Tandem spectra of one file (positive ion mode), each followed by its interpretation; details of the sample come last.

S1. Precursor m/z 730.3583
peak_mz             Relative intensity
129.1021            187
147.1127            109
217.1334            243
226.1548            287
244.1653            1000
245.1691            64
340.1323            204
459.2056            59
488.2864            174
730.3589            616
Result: C35H52N7O8S+; most likely C35H51N7O8S as [M+H]+. No structure assigned. Estimated probability 0.96. Observed at 3.1 min.
Ranked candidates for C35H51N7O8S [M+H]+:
- 0.23 CSCCC(NC(=O)C1CCC(=O)N1)C(=O)N1CCCC1C(=O)NC(Cc1ccccc1)C(=O)N1CCCC1C(=O)NC(CCCCN)C(=O)O (in silico)
- 0.77 something else
Annotated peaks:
- m/z 129.1021 C6H13N2O+
- m/z 147.1127 C6H15N2O2+
- m/z 217.1334 C13H17N2O+
- m/z 226.1548 C11H20N3O2+
- m/z 244.1653 C11H22N3O3+
- m/z 730.3589 C35H52N7O8S+ precursor

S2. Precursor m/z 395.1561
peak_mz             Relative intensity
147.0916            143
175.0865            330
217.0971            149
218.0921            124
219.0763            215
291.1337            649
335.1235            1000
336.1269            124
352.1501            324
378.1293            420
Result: C17H23N4O7+; most likely C17H22N4O7 as [M+H]+. No structure assigned. Estimated probability 0.93. Observed at 2.2 min.
Ranked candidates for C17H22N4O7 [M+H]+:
- 0.11 Cc1cc2nc(C(=O)NC(N)=O)c(=O)n(CC(O)C(O)C(O)CO)c2cc1C (in silico)
- 0.89 something else
Annotated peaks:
- m/z 147.0916 C9H11N2+
- m/z 175.0865 C10H11N2O+
- m/z 217.0971 C12H13N2O2+
- m/z 218.0921 C11H12N3O2+
- m/z 219.0763 C11H11N2O3+
- m/z 291.1337 C15H19N2O4+
- m/z 335.1235 C16H19N2O6+ loss of CH4N2O
- m/z 352.1501 C16H22N3O6+ loss of HNCO
- m/z 378.1293 C17H20N3O7+ loss of NH3

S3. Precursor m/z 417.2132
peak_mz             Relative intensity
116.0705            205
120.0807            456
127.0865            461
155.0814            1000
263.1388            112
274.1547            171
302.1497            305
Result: C21H29N4O5+; most likely C21H28N4O5 as [M+H]+. No structure assigned. Class: Polypeptides. Estimated probability 1.00. Observed at 2.6 min.
Ranked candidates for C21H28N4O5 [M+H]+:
- 0.16 NCC(=O)N1CCCC1C(=O)NC(Cc1ccccc1)C(=O)N1CCCC1C(=O)O (in silico)
- 0.84 something else
Annotated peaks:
- m/z 116.0705 C5H10NO2+
- m/z 120.0807 C8H10N+
- m/z 127.0865 C6H11N2O+
- m/z 155.0814 C7H11N2O2+
- m/z 263.1388 C14H19N2O3+
- m/z 274.1547 C15H20N3O2+
- m/z 302.1497 C16H20N3O3+

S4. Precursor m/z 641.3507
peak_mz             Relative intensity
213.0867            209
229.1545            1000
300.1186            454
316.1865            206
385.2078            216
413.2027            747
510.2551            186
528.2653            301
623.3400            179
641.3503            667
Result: C29H49N6O10+; most likely C29H48N6O10 as [M+H]+. No structure assigned. Estimated probability 0.94. Observed at 2.8 min.
Annotated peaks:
- m/z 213.0867 C9H13N2O4+
- m/z 229.1545 C11H21N2O3+
- m/z 300.1186 C12H18N3O6+
- m/z 316.1865 C14H26N3O5+
- m/z 413.2027 C18H29N4O7+
- m/z 510.2551 C23H36N5O8+
- m/z 528.2653 C23H38N5O9+
- m/z 623.3400 C29H47N6O9+ loss of H2O
- m/z 641.3503 C29H49N6O10+ precursor

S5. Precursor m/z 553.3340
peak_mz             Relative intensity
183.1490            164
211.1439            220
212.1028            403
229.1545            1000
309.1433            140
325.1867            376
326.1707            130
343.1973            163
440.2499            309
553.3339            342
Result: C26H45N6O7+; most likely C26H44N6O7 as [M+H]+. No structure assigned. Estimated probability 1.00. Observed at 2.7 min.
Annotated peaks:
- m/z 183.1490 C10H19N2O+
- m/z 211.1439 C11H19N2O2+
- m/z 212.1028 C9H14N3O3+
- m/z 229.1545 C11H21N2O3+
- m/z 325.1867 C15H25N4O4+
- m/z 326.1707 C15H24N3O5+
- m/z 343.1973 C15H27N4O5+
- m/z 440.2499 C20H34N5O6+
- m/z 553.3339 C26H45N6O7+ precursor

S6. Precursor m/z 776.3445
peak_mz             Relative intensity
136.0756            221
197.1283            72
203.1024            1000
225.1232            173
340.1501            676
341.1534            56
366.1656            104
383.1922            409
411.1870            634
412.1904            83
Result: C35H50N7O13+; most likely C35H49N7O13 as [M+H]+. No structure assigned. Class: Polypeptides. Estimated probability 0.96. Observed at 2.8 min.
Ranked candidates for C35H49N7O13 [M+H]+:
- 0.10 CC(C)CC(NC(=O)C1CCC(=O)N1)C(=O)NC(CC(=O)O)C(=O)NC(C)C(=O)NC(Cc1ccc(O)cc1)C(=O)N1CCCC1C(=O)NC(CO)C(=O)O (in silico)
- 0.90 something else
Annotated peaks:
- m/z 136.0756 C8H10NO+
- m/z 197.1283 C10H17N2O2+
- m/z 203.1024 C8H15N2O4+
- m/z 225.1232 C11H17N2O3+

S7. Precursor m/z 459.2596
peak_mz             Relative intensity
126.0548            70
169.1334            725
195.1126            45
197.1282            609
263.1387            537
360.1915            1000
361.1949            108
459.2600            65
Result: C24H35N4O5+; most likely C24H34N4O5 as [M+H]+. No structure assigned. Class: Polypeptides. Estimated probability 0.99. Observed at 2.8 min.
Ranked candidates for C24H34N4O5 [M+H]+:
- 0.23 CC(C)C(N)C(=O)N1CCCC1C(=O)N1CCCC1C(=O)NC(Cc1ccccc1)C(=O)O (in silico)
- 0.77 something else
Annotated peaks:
- m/z 126.0548 C6H8NO2+
- m/z 169.1334 C9H17N2O+
- m/z 195.1126 C10H15N2O2+
- m/z 197.1282 C10H17N2O2+
- m/z 263.1387 C14H19N2O3+
- m/z 360.1915 C19H26N3O4+ loss of C5H9NO
- m/z 459.2600 C24H35N4O5+ precursor

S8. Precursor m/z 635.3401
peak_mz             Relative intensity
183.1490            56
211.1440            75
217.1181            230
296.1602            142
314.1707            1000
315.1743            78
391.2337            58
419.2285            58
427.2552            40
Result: C30H47N6O9+; most likely C30H46N6O9 as [M+H]+. No structure assigned. Class: Polypeptides. Estimated probability 0.93. Observed at 2.6 min.
Ranked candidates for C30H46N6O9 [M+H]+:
- 0.13 CC(C)CC(NC(=O)C1CCCN1C(=O)C1CCC(=O)N1)C(=O)N1CCCC1C(=O)N1CCCC1C(=O)NC(C(=O)O)C(C)O (in silico)
- 0.03 CCC(C)C(NC(=O)C1CCCN1C(=O)C1CCC(=O)N1)C(=O)N1CCCC1C(=O)N1CCCC1C(=O)NC(C(=O)O)C(C)O (in silico)
- 0.84 something else
Annotated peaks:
- m/z 183.1490 C10H19N2O+
- m/z 211.1440 C11H19N2O2+
- m/z 217.1181 C9H17N2O4+
- m/z 296.1602 C14H22N3O4+
- m/z 314.1707 C14H24N3O5+
- m/z 427.2552 C20H35N4O6+

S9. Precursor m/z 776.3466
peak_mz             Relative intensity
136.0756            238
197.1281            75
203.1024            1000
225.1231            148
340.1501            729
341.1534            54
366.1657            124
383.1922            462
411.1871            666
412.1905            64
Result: C35H50N7O13+; most likely C35H49N7O13 as [M+H]+. No structure assigned. Class: Polypeptides. Estimated probability 0.96. Observed at 2.9 min.
Ranked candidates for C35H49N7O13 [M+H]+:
- 0.10 CC(C)CC(NC(=O)C1CCC(=O)N1)C(=O)NC(CC(=O)O)C(=O)NC(C)C(=O)NC(Cc1ccc(O)cc1)C(=O)N1CCCC1C(=O)NC(CO)C(=O)O (in silico)
- 0.90 something else
Annotated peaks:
- m/z 136.0756 C8H10NO+
- m/z 197.1281 C10H17N2O2+
- m/z 203.1024 C8H15N2O4+
- m/z 225.1231 C11H17N2O3+

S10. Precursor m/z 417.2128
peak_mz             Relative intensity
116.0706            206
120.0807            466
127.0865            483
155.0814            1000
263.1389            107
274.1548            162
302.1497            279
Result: C21H29N4O5+; most likely C21H28N4O5 as [M+H]+. No structure assigned. Class: Polypeptides. Estimated probability 0.97. Observed at 2.7 min.
Ranked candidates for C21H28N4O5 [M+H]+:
- 0.21 NCC(=O)N1CCCC1C(=O)NC(Cc1ccccc1)C(=O)N1CCCC1C(=O)O (in silico)
- 0.79 something else
Annotated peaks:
- m/z 116.0706 C5H10NO2+
- m/z 120.0807 C8H10N+
- m/z 127.0865 C6H11N2O+
- m/z 155.0814 C7H11N2O2+
- m/z 263.1389 C14H19N2O3+
- m/z 274.1548 C15H20N3O2+
- m/z 302.1497 C16H20N3O3+

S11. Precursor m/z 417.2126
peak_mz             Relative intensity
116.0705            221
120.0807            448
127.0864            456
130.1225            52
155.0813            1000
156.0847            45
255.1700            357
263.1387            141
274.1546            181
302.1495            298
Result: C21H29N4O5+; most likely C21H28N4O5 as [M+H]+. No structure assigned. Class: Polypeptides. Estimated probability 0.99. Observed at 2.5 min.
Ranked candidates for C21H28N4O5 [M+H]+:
- 0.16 NCC(=O)N1CCCC1C(=O)NC(Cc1ccccc1)C(=O)N1CCCC1C(=O)O (in silico)
- 0.84 something else
Annotated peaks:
- m/z 116.0705 C5H10NO2+
- m/z 120.0807 C8H10N+
- m/z 127.0864 C6H11N2O+
- m/z 130.1225 C7H16NO+
- m/z 155.0813 C7H11N2O2+
- m/z 255.1700 C13H23N2O3+
- m/z 263.1387 C14H19N2O3+
- m/z 274.1546 C15H20N3O2+
- m/z 302.1495 C16H20N3O3+

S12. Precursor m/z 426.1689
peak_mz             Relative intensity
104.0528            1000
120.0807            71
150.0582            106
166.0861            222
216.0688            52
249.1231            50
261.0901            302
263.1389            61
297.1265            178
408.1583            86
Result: C19H28N3O6S+; most likely C19H27N3O6S as [M+H]+. No structure assigned. Class: Carboxylic acids and derivatives. Estimated probability 1.00. Observed at 2.8 min.
Ranked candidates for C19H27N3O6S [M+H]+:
- 0.16 CSCCC(NC(=O)CCC(N)C(=O)O)C(=O)NC(Cc1ccccc1)C(=O)O (in silico)
- 0.84 something else
Annotated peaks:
- m/z 104.0528 C4H10NS+
- m/z 120.0807 C8H10N+
- m/z 150.0582 C5H12NO2S+
- m/z 166.0861 C9H12NO2+
- m/z 216.0688 C9H14NO3S+
- m/z 249.1231 C13H17N2O3+
- m/z 263.1389 C14H19N2O3+
- m/z 297.1265 C14H21N2O3S+
- m/z 408.1583 C19H26N3O5S+ loss of H2O

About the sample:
Species: Streptomyces sp.
Instrument: Q Exactive
Medium: ISP-2 agar
Time: 14 days
Material: culture extract
Method: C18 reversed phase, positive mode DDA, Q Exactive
Extract: methanol
Title: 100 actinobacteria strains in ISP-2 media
